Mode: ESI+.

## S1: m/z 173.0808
150.014 (14), 149.940 (4), 148.097 (8), 147.080 (4), 146.081 (7), 131.086 (6), 128.071 (4), 125.003 (13), 122.019 (10), 119.086 (4), 106.992 (10), 104.071 (4), 87.045 (25, C4H7O2+ loss of C4H6O2), 70.037 (4), 69.034 (100, C4H5O+), 57.034 (16, C3H5O+)
Annotation: The ion is C8H13O4+. RT = 182 s

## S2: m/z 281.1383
263.126 (22), 256.940 (20), 235.132 (32), 221.117 (20, C13H17O3+ loss of C2H4O2), 219.138 (42, C14H19O2+ loss of CH2O3), 217.123 (49, C14H17O2+ loss of CH2O2 + H2O), 191.106 (18), 189.127 (30, C13H17O+ loss of C2H4O4), 189.091 (18, C12H13O2+ loss of C3H8O3), 175.112 (100, C12H15O+), 173.133 (25, C13H17+), 165.090 (20), 161.096 (24, C11H13O+), 159.117 (29, C12H15+), 157.101 (18, C12H13+), 152.107 (64), 149.096 (18, C10H13O+), 147.117 (26, C11H15+), 145.101 (19, C11H13+), 135.081 (23, C9H11O+), 133.101 (29), 131.085 (18, C10H11+), 123.080 (18, C8H11O+), 121.101 (30), 119.086 (32, C9H11+), 109.102 (20, C8H13+), 109.065 (21, C7H9O+), 107.086 (41, C8H11+), 105.070 (24, C8H9+), 97.065 (18, C6H9O+), 95.086 (34, C7H11+), 95.049 (18, C6H7O+), 93.070 (29, C7H9+), 81.070 (30, C6H9+), 74.097 (66), 69.070 (31, C5H9+)
Annotation: Likely formula C15H20O5 ([M+H]+, ion C15H21O5+). RT = 221 s

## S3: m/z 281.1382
281.138 (14, precursor), 264.131 (4), 263.127 (22, C15H19O4+ loss of H2O), 245.117 (6, C15H17O3+ loss of 2 H2O), 218.126 (18), 217.122 (100, C14H17O2+ loss of CH2O2 + H2O), 199.112 (15, C14H15O+ loss of CH6O4), 189.127 (13, C13H17O+ loss of C2H4O4), 175.075 (5, C11H11O2+), 174.136 (5), 173.132 (34, C13H17+), 172.120 (3), 171.117 (24, C13H15+), 161.132 (4, C12H17+), 161.060 (7, C10H9O2+), 145.101 (15, C11H13+), 143.085 (4, C11H11+), 131.086 (14, C10H11+), 125.060 (3), 119.086 (5, C9H11+), 111.044 (4, C6H7O2+), 107.086 (10, C8H11+), 105.070 (7, C8H9+), 95.086 (3), 93.070 (6, C7H9+), 81.070 (5, C6H9+)
Annotation: Likely formula C15H20O5 ([M+H]+, ion C15H21O5+). RT = 173 s

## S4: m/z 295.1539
295.153 (11, precursor), 279.122 (10), 250.152 (19), 249.148 (100, C15H21O3+ loss of CH2O2), 233.117 (22, C14H17O3+ loss of C2H6O2), 231.138 (9, C15H19O2+ loss of CH2O2 + H2O), 215.107 (6, C14H15O2+ loss of C2H8O3), 205.122 (14, C13H17O2+ loss of C3H6O3), 203.143 (8, C14H19O+ loss of C2H4O4), 187.112 (12, C13H15O+), 185.133 (18, C14H17+), 173.133 (6, C13H17+), 171.117 (6, C13H15+), 167.107 (18, C10H15O2+), 161.133 (6, C12H17+), 159.117 (36, C12H15+), 157.101 (6, C12H13+), 145.101 (11, C11H13+), 141.055 (60, C7H9O3+), 139.112 (24, C9H15O+), 129.055 (20, C6H9O3+), 123.117 (7, C9H15+), 121.101 (60), 121.029 (9, C7H5O2+), 119.086 (11, C9H11+), 113.060 (23, C6H9O2+), 107.086 (9, C8H11+), 107.050 (6, C7H7O+), 105.070 (11, C8H9+), 101.060 (23, C5H9O2+), 95.086 (11, C7H11+), 95.050 (14, C6H7O+), 93.070 (7, C7H9+), 83.050 (7, C5H7O+), 81.070 (10, C6H9+), 74.097 (32)
Annotation: Likely formula C16H22O5 ([M+H]+, ion C16H23O5+). RT = 215 s.
Chance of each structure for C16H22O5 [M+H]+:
- Oidiolactone e, CC1(C(=O)O)CCCC2(C)C3CC(=O)OCC3(O)C=CC12 (0.10)
- none of these (0.90)

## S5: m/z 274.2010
246.937 (12), 230.942 (18), 226.894 (3), 187.112 (3), 157.101 (3), 155.071 (5), 147.080 (4), 105.055 (23, C4H9O3+), 97.065 (4), 95.086 (3), 87.045 (94, C4H7O2+), 74.097 (40), 69.034 (100, C4H5O+), 57.071 (4)
Annotation: The ion is C14H28NO4+. RT = 179 s

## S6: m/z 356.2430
250.155 (4), 216.123 (10, C10H18NO4+), 202.107 (6, C9H16NO4+), 159.065 (5, C7H11O4+), 143.094 (8), 126.972 (4), 123.117 (6, C9H15+), 99.045 (4, C5H7O2+), 81.070 (7, C6H9+), 75.100 (4), 74.097 (100), 57.071 (10, C4H9+)
Annotation: The ion is C19H34NO5+. RT = 201 s

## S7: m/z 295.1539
295.153 (16, precursor), 250.152 (19), 249.148 (100, C15H21O3+ loss of CH2O2), 249.090 (14), 233.117 (19, C14H17O3+ loss of C2H6O2), 231.137 (16, C15H19O2+ loss of CH2O2 + H2O), 215.106 (10, C14H15O2+ loss of C2H8O3), 209.115 (9), 205.122 (11, C13H17O2+ loss of C3H6O3), 203.143 (9, C14H19O+ loss of C2H4O4), 191.106 (18, C12H15O2+), 189.127 (9, C13H17O+), 187.111 (11, C13H15O+), 185.132 (22, C14H17+), 167.107 (17, C10H15O2+), 161.133 (10, C12H17+), 159.117 (40, C12H15+), 145.101 (14, C11H13+), 141.055 (52, C7H9O3+), 139.112 (24, C9H15O+), 133.101 (9), 131.086 (10, C10H11+), 129.055 (18, C6H9O3+), 123.116 (10, C9H15+), 121.101 (59), 119.085 (11, C9H11+), 113.060 (20, C6H9O2+), 107.086 (12, C8H11+), 105.070 (10, C8H9+), 101.060 (20, C5H9O2+), 95.086 (13, C7H11+), 95.050 (16, C6H7O+), 93.070 (12, C7H9+), 83.050 (11, C5H7O+), 81.070 (13, C6H9+), 74.097 (44)
Annotation: Likely formula C16H22O5 ([M+H]+, ion C16H23O5+). RT = 209 s.
Chance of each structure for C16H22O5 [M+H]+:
- Oidiolactone e, CC1(C(=O)O)CCCC2(C)C3CC(=O)OCC3(O)C=CC12 (0.10)
- none of these (0.90)

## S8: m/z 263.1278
263.127 (100, precursor), 245.117 (33, C15H17O3+ loss of H2O), 235.132 (30), 219.138 (43, C14H19O2+ loss of CO2), 217.122 (96, C14H17O2+ loss of CH2O2), 203.106 (25, C13H15O2+ loss of C2H4O2), 201.127 (33, C14H17O+ loss of CH2O3), 199.111 (68, C14H15O+ loss of CH2O2 + H2O), 189.127 (62, C13H17O+ loss of C2H2O3), 175.112 (76, C12H15O+ loss of C3H4O3), 173.132 (41, C13H17+ loss of C2H2O4), 173.097 (26, C12H13O+ loss of C3H6O3), 171.117 (43, C13H15+ loss of C2H4O4), 163.075 (30, C10H11O2+), 161.132 (38, C12H17+), 161.096 (26, C11H13O+), 159.117 (40, C12H15+), 159.081 (27, C11H11O+), 157.101 (39, C12H13+), 147.117 (41, C11H15+), 147.081 (28, C10H11O+), 145.101 (35, C11H13+), 143.085 (29, C11H11+), 135.081 (38, C9H11O+), 133.101 (39), 131.086 (32, C10H11+), 123.044 (29, C7H7O2+), 121.101 (29), 121.065 (31, C8H9O+), 119.086 (42, C9H11+), 107.086 (50, C8H11+), 105.070 (40, C8H9+), 95.086 (36, C7H11+), 93.070 (30, C7H9+), 81.070 (39, C6H9+), 69.034 (26, C4H5O+)
Annotation: The ion is C15H19O4+. RT = 226 s

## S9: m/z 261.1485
261.148 (100, precursor), 256.940 (5), 245.118 (5, C15H17O3+ loss of CH4), 243.102 (5), 217.122 (13, C14H17O2+ loss of C2H4O), 215.143 (15, C15H19O+ loss of CH2O2), 215.107 (8, C14H15O2+ loss of C2H6O), 203.106 (6), 201.126 (4), 199.111 (6), 197.132 (5, C15H17+ loss of CH2O2 + H2O), 197.096 (6, C14H13O+ loss of C2H8O2), 193.049 (8), 189.127 (6, C13H17O+ loss of C3H4O2), 187.148 (4, C14H19+ loss of C2H2O3), 187.111 (4, C13H15O+ loss of C3H6O2), 175.111 (5, C12H15O+ loss of C4H6O2), 175.075 (5, C11H11O2+ loss of C5H10O), 173.132 (5, C13H17+ loss of C3H4O3), 173.096 (6, C12H13O+ loss of C4H8O2), 171.117 (8, C13H15+ loss of C3H6O3), 161.096 (6, C11H13O+), 159.116 (6, C12H15+), 159.080 (6, C11H11O+), 157.101 (6, C12H13+), 147.117 (5, C11H15+), 147.081 (5, C10H11O+), 145.101 (10, C11H13+), 143.085 (5, C11H11+), 133.101 (6), 131.086 (7, C10H11+), 119.086 (6, C9H11+), 107.085 (5, C8H11+), 105.070 (6, C8H9+), 95.086 (5, C7H11+), 81.070 (7, C6H9+)
Annotation: The ion is C16H21O3+. RT = 207 s

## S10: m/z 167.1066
167.106 (11, precursor), 149.096 (11, C10H13O+ loss of H2O), 146.981 (7), 146.961 (36), 144.960 (5), 139.982 (12), 128.951 (56), 125.096 (6, C8H13O+ loss of C2H2O), 125.060 (7, C7H9O2+ loss of C3H6), 123.117 (6, C9H15+ loss of CO2), 123.081 (9, C8H11O+ loss of C2H4O), 122.105 (3), 121.101 (32), 121.065 (4), 116.966 (16), 113.964 (4), 111.044 (8, C6H7O2+ loss of C4H8), 109.101 (5, C8H13+ loss of C2H2O2), 109.065 (13, C7H9O+ loss of C3H6O), 108.089 (10), 107.086 (100, C8H11+ loss of C2H4O2), 105.070 (7, C8H9+ loss of C2H6O2), 102.970 (5), 97.065 (4), 95.086 (9, C7H11+ loss of C3H4O2), 93.070 (18, C7H9+ loss of C3H6O2), 91.055 (5, C7H7+ loss of C3H8O2), 88.969 (6), 84.960 (47), 81.070 (16, C6H9+ loss of C4H6O2), 80.946 (4), 79.055 (13, C6H7+ loss of C4H8O2), 70.958 (4), 69.070 (4, C5H9+ loss of C5H6O2), 67.055 (6, C5H7+), 55.935 (5)
Annotation: Likely formula C10H14O2 ([M+H]+, ion C10H15O2+). RT = 202 s

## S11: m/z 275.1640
275.164 (60, precursor), 259.133 (7, C16H19O3+ loss of CH4), 246.937 (11), 236.940 (11), 232.141 (14), 231.138 (100, C15H19O2+ loss of C2H4O), 230.943 (17), 229.159 (31, C16H21O+ loss of CH2O2), 217.122 (10), 216.114 (23, C14H16O2+•), 213.127 (23, C15H17O+ loss of C2H6O2), 189.127 (8, C13H17O+ loss of C4H6O2), 187.111 (6, C13H15O+ loss of C4H8O2), 185.132 (7, C14H17+ loss of C3H6O3), 175.075 (9, C11H11O2+), 173.096 (23, C12H13O+), 171.117 (16, C13H15+), 161.096 (7, C11H13O+), 159.117 (10, C12H15+), 159.080 (18, C11H11O+), 157.102 (7, C12H13+), 147.080 (46, C10H11O+), 145.101 (7, C11H13+), 141.054 (9, C7H9O3+), 133.065 (17, C9H9O+), 123.044 (8, C7H7O2+), 121.065 (13, C8H9O+), 119.085 (7, C9H11+), 109.101 (19, C8H13+), 109.065 (8, C7H9O+), 107.049 (30, C7H7O+), 105.070 (7, C8H9+), 97.065 (10, C6H9O+), 95.086 (14, C7H11+), 81.070 (8, C6H9+), 69.071 (7, C5H9+)
Annotation: The ion is C17H23O3+. RT = 221 s

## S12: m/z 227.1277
212.164 (31), 204.969 (87), 186.959 (15), 176.973 (23), 173.096 (9, C12H13O+ loss of 3 H2O), 165.127 (10, C11H17O+ loss of CH2O3), 163.112 (22, C11H15O+ loss of CH2O2 + H2O), 157.101 (9), 149.096 (12, C10H13O+ loss of C2H6O3), 147.117 (21, C11H15+ loss of CH4O4), 147.081 (9, C10H11O+ loss of C2H8O3), 145.101 (22, C11H13+ loss of CH6O4), 139.112 (28, C9H15O+ loss of C3H4O3), 135.117 (29, C10H15+ loss of C2H4O4), 131.085 (16, C10H11+ loss of C2H8O4), 122.105 (10), 121.101 (100), 121.065 (10, C8H9O+), 119.086 (20, C9H11+), 111.117 (9, C8H15+), 109.101 (11, C8H13+), 107.086 (26, C8H11+), 107.050 (10, C7H7O+), 105.070 (12, C8H9+), 97.065 (13, C6H9O+), 95.086 (31, C7H11+), 93.070 (61, C7H9+), 91.055 (13, C7H7+), 83.086 (11, C6H11+), 83.050 (12, C5H7O+), 81.070 (46, C6H9+), 79.055 (40, C6H7+), 71.050 (10, C4H7O+), 69.070 (34, C5H9+), 67.055 (28, C5H7+), 55.055 (14, C4H7+)
Annotation: Likely formula C12H18O4 ([M+H]+, ion C12H19O4+). RT = 217 s

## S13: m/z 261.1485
261.148 (100, precursor), 256.940 (21), 245.116 (9), 243.101 (8), 238.934 (13), 235.132 (9), 217.122 (24, C14H17O2+ loss of C2H4O), 215.143 (19, C15H19O+ loss of CH2O2), 215.107 (11, C14H15O2+ loss of C2H6O), 203.106 (15, C13H15O2+ loss of C3H6O), 201.127 (9, C14H17O+ loss of C2H4O2), 201.091 (9, C13H13O2+ loss of C3H8O), 199.111 (11, C14H15O+ loss of C2H6O2), 197.133 (7, C15H17+ loss of CH2O2 + H2O), 189.127 (11), 175.112 (14, C12H15O+ loss of C4H6O2), 173.096 (11, C12H13O+ loss of C4H8O2), 171.117 (13, C13H15+ loss of C3H6O3), 161.096 (9, C11H13O+), 159.117 (10, C12H15+), 159.080 (9, C11H11O+), 157.101 (11, C12H13+), 147.117 (9, C11H15+), 147.080 (9, C10H11O+), 145.101 (15, C11H13+), 143.084 (8), 131.086 (9, C10H11+), 123.081 (8, C8H11O+), 119.086 (14, C9H11+), 109.101 (8, C8H13+), 107.086 (11, C8H11+), 105.070 (11, C8H9+), 97.040 (14), 95.086 (8, C7H11+), 95.049 (7, C6H7O+), 81.070 (13, C6H9+)
Annotation: The ion is C16H21O3+. RT = 195 s

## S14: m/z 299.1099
299.110 (100, precursor), 280.898 (4), 276.899 (5), 274.932 (9), 253.195 (2), 214.077 (7), 213.073 (63, C8H14NaO5+ loss of C4H6O2), 196.066 (3), 195.063 (40, C8H12NaO4+), 191.050 (5), 173.039 (2), 159.117 (3), 133.101 (4), 132.102 (3), 127.037 (7, C4H8NaO3+), 109.026 (2), 107.086 (2), 95.086 (2), 81.070 (2), 74.097 (20), 57.071 (2)
Annotation: Likely formula C12H20O7 ([M+Na]+, ion C12H20NaO7+). RT = 183 s.
Chance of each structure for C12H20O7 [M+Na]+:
- 3R-[3R-(3R-Hydroxybutyryloxy)-butyryloxy)buteric acid, CC(O)CC(=O)OC(C)CC(=O)OC(C)CC(=O)O (0.29)
- none of these (0.71)

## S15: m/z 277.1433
277.143 (57, precursor), 256.940 (38), 236.940 (21), 233.116 (11), 232.141 (19), 231.138 (100, C15H19O2+ loss of CH2O2), 217.121 (13), 216.114 (21, C14H16O2+•), 215.142 (9), 215.107 (12, C14H15O2+ loss of C2H6O2), 213.127 (25, C15H17O+ loss of CH2O2 + H2O), 203.107 (9, C13H15O2+ loss of C3H6O2), 189.128 (13, C13H17O+ loss of C3H4O3), 189.092 (9, C12H13O2+ loss of C4H8O2), 187.112 (17, C13H15O+ loss of C3H6O3), 185.132 (9, C14H17+ loss of C2H4O4), 175.111 (11, C12H15O+), 175.075 (13, C11H11O2+), 173.096 (12, C12H13O+), 171.117 (16, C13H15+), 163.075 (11, C10H11O2+), 159.117 (21, C12H15+), 147.080 (9, C10H11O+), 145.101 (13, C11H13+), 141.054 (9, C7H9O3+), 133.101 (9), 131.086 (10, C10H11+), 123.117 (11, C9H15+), 123.044 (10, C7H7O2+), 121.065 (14, C8H9O+), 119.086 (12, C9H11+), 107.086 (13, C8H11+), 105.070 (14, C8H9+), 95.086 (10, C7H11+), 93.070 (11, C7H9+), 81.070 (16, C6H9+)
Annotation: The ion is C16H21O4+. RT = 220 s

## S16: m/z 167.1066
167.107 (100, precursor), 149.096 (10, C10H13O+ loss of H2O), 146.961 (10), 140.115 (3), 139.982 (4), 139.112 (30, C9H15O+ loss of CO), 128.951 (18), 125.060 (7, C7H9O2+ loss of C3H6), 123.081 (4, C8H11O+ loss of C2H4O), 122.104 (3), 121.101 (32), 116.966 (5), 111.044 (7, C6H7O2+ loss of C4H8), 109.065 (6, C7H9O+ loss of C3H6O), 107.086 (19, C8H11+ loss of C2H4O2), 101.060 (4, C5H9O2+ loss of C5H6), 96.089 (3), 95.086 (36, C7H11+ loss of C3H4O2), 93.070 (14, C7H9+ loss of C3H6O2), 88.048 (3), 87.044 (57, C4H7O2+ loss of C6H8), 84.960 (16), 82.074 (6), 81.070 (87, C6H9+ loss of C4H6O2), 79.055 (7, C6H7+ loss of C4H8O2), 73.029 (3), 67.055 (7, C5H7+), 59.050 (5, C3H7O+)
Annotation: The ion is C10H15O2+. RT = 211 s

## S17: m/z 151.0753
151.075 (21, precursor), 135.080 (13), 135.044 (5, C8H7O2+ loss of CH4), 133.101 (7), 133.065 (7, C9H9O+ loss of H2O), 129.979 (10), 128.019 (12), 125.096 (6), 125.060 (13, C7H9O2+ loss of C2H2), 124.084 (8), 123.081 (100, C8H11O+ loss of CO), 111.969 (16), 111.081 (9), 111.044 (15, C6H7O2+ loss of C3H4), 109.101 (13), 109.065 (18, C7H9O+ loss of C2H2O), 107.086 (41, C8H11+ loss of CO2), 107.050 (6, C7H7O+ loss of C2H4O), 105.070 (36, C8H9+ loss of CH2O2), 100.025 (6), 95.086 (36, C7H11+ loss of C2O2), 95.050 (14, C6H7O+ loss of C3H4O), 93.070 (22, C7H9+ loss of C2H2O2), 93.034 (12, C6H5O+ loss of C3H6O), 91.054 (9, C7H7+ loss of C2H4O2), 83.050 (5, C5H7O+ loss of C4H4O), 81.070 (24, C6H9+ loss of C3H2O2), 79.055 (26, C6H7+ loss of C3H4O2), 70.958 (8), 70.942 (14), 69.034 (5, C4H5O+ loss of C5H6O), 67.055 (21, C5H7+ loss of C4H4O2), 65.039 (7, C5H5+ loss of C4H6O2), 56.965 (8), 55.055 (5, C4H7+ loss of C5H4O2), 55.019 (8, C3H3O+ loss of C6H8O)
Annotation: The ion is C9H11O2+. RT = 185 s

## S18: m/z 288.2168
285.893 (32), 268.891 (23), 267.882 (57), 265.894 (29), 245.117 (10), 243.137 (10), 229.122 (12), 201.090 (9), 191.180 (15, C14H23+ loss of CH7NO4), 189.992 (11), 185.095 (9), 175.075 (10), 173.096 (12), 171.982 (46), 157.101 (9, C12H13+), 153.971 (15), 147.080 (11, C10H11O+), 145.101 (12, C11H13+), 145.065 (9, C10H9O+), 135.080 (10, C9H11O+), 133.101 (9), 131.085 (9, C10H11+), 123.117 (12, C9H15+), 121.101 (13), 119.085 (10, C9H11+), 109.102 (14, C8H13+), 109.065 (10, C7H9O+), 107.086 (14, C8H11+), 105.070 (9, C8H9+), 102.091 (11), 99.044 (9, C5H7O2+), 95.086 (17, C7H11+), 93.070 (12, C7H9+), 81.070 (19, C6H9+), 74.097 (100), 57.070 (11, C4H9+)
Annotation: The ion is C15H30NO4+. RT = 172 s

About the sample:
Source given for the study: environmental samples
Mass spectrometer: Q Exactive HF
Preparation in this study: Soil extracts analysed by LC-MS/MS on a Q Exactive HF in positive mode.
Material: forest soil
Setting: forest
Method: positive mode LC-MS/MS, Q Exactive HF
Title: Tuebingen Forest Soil Meta-Metabolome
